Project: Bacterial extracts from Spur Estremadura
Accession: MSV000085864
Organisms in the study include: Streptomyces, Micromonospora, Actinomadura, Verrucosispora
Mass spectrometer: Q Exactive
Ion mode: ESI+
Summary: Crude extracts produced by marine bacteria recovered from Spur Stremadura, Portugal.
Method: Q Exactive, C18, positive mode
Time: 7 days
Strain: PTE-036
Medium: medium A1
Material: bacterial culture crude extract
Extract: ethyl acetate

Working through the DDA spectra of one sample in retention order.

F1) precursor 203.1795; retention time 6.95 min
strong (>30%): 81.070 [C6H9+] 95.086 [C7H11+] 109.101 [C8H13+ loss of C7H10] 119.086 [C9H11+ loss of C6H12] 123.117 [C9H15+ loss of C6H8] 133.101 [C10H13+ loss of C5H10] 147.117 [C11H15+ loss of C4H8] 161.132 [C12H17+ loss of C3H6] 203.179 [C15H23+ precursor]
medium (5-30%): 93.070 [C7H9+] 105.070 [C8H9+ loss of C7H14] 107.086 [C8H11+ loss of C7H12] 121.101 [C9H13+ loss of C6H10] 175.148 [C13H19+ loss of C2H4]
weak (<5%): 79.055 [C6H7+] 83.086 [C6H11+] 91.055 [C7H7+] 135.117
Annotation?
Composition C15H23+; not identified further. Possibly formed in the source. Confidence 1.00.

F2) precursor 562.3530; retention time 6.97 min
strong (>30%): 526.332 [C35H44NO3+ loss of 2 H2O] 544.344 [C35H46NO4+ loss of H2O] 562.352 [C35H48NO5+ precursor]
medium (5-30%): 91.055 [C7H7+] 109.101 [C8H13+] 117.070 [C9H9+] 129.070 [C10H9+] 186.055 [C11H8NO2+] 237.088 238.090 318.186 [C22H24NO+] 336.196 [C22H26NO2+] 358.180 [C24H24NO2+] 482.342 [C34H44NO+ loss of CH4O4] 484.321 [C33H42NO2+ loss of C2H6O3] 500.353 [C34H46NO2+ loss of CH2O3] 502.331 [C33H44NO3+ loss of C2H4O2] 508.321 [C35H42NO2+ loss of 3 H2O]
Best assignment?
Precursor ion composition C35H48NO5+; no structure assigned.

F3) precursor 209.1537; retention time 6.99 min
strong (>30%): 79.055 [C6H7+] 81.070 [C6H9+] 83.086 [C6H11+] 93.070 [C7H9+] 95.086 [C7H11+] 107.086 [C8H11+] 121.101 [C9H13+ loss of C4H8O2] 123.117 [C9H15+ loss of C4H6O2] 135.080 [C9H11O+ loss of C4H10O] 149.132 [C11H17+ loss of C2H4O2] 163.148 [C12H19+ loss of CH2O2] 173.132 [C13H17+ loss of 2 H2O] 191.143 [C13H19O+ loss of H2O]
medium (5-30%): 109.101 [C8H13+] 121.065 [C8H9O+ loss of C5H12O] 131.086 [C10H11+ loss of C3H10O2] 149.096 [C10H13O+ loss of C3H8O] 209.153 [C13H21O2+ precursor]
Annotation?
Composition C13H21O2+; not identified further. Confidence 1.00.

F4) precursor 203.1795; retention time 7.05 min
strong (>30%): 95.086 [C7H11+] 109.101 [C8H13+ loss of C7H10] 133.101 [C10H13+ loss of C5H10] 147.117 [C11H15+ loss of C4H8] 161.132 [C12H17+ loss of C3H6] 203.179 [C15H23+ precursor]
medium (5-30%): 81.070 [C6H9+] 93.070 [C7H9+] 105.070 [C8H9+ loss of C7H14] 107.086 [C8H11+ loss of C7H12] 119.086 [C9H11+ loss of C6H12] 121.101 [C9H13+ loss of C6H10] 123.117 [C9H15+ loss of C6H8] 175.148 [C13H19+ loss of C2H4]
weak (<5%): 79.055 [C6H7+] 83.086 [C6H11+] 91.055 [C7H7+] 135.117
Identity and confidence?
Composition C15H23+; not identified further. Confidence 1.00.

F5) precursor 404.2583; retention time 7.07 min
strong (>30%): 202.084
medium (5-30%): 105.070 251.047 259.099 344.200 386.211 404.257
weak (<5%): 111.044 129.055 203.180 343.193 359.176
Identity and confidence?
Unassigned.

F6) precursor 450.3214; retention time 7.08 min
strong (>30%): 109.101 [C8H13+] 127.112 [C8H15O+] 149.023 [C8H5O3+]
medium (5-30%): 81.070 [C6H9+] 95.086 [C7H11+] 99.081 [C6H11O+] 115.076 [C6H11O2+] 120.045 144.081 147.117 [C11H15+] 161.132 [C12H17+] 203.118 203.180 [C15H23+] 397.271 405.223 415.285 [C26H39O4+ loss of H2O + NH3]
weak (<5%): 187.133 [C10H19O3+] 392.313
Best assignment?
Composition C26H44NO5+; not identified further. Confidence 0.99.

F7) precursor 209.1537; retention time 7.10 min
strong (>30%): 79.055 [C6H7+] 81.070 [C6H9+] 83.086 [C6H11+] 93.070 [C7H9+] 95.086 [C7H11+] 107.086 [C8H11+] 121.101 [C9H13+ loss of C4H8O2] 123.117 [C9H15+ loss of C4H6O2] 135.080 [C9H11O+ loss of C4H10O] 149.132 [C11H17+ loss of C2H4O2] 163.148 [C12H19+ loss of CH2O2] 173.132 [C13H17+ loss of 2 H2O] 191.143 [C13H19O+ loss of H2O]
medium (5-30%): 109.101 [C8H13+] 121.065 [C8H9O+ loss of C5H12O] 131.086 [C10H11+ loss of C3H10O2] 149.096 [C10H13O+ loss of C3H8O] 209.153 [C13H21O2+ precursor]
Which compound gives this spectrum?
Composition C13H21O2+; not identified further. Confidence 1.00.

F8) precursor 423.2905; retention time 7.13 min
strong (>30%): 81.070 [C6H9+] 91.055 [C7H7+] 95.086 [C7H11+] 109.101 [C8H13+] 123.117 [C9H15+] 127.112 [C8H15O+] 128.115 163.112 [C11H15O+] 203.179 [C15H23+]
medium (5-30%): 107.086 [C8H11+] 129.070 [C10H9+] 133.101 [C10H13+] 135.117 [C10H15+] 145.101 [C11H13+] 149.023 [C8H5O3+] 180.102 181.122 [C11H17O2+] 423.292 [C28H39O3+ precursor]
Which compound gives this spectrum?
Composition C28H39O3+; not identified further. Confidence 0.98.
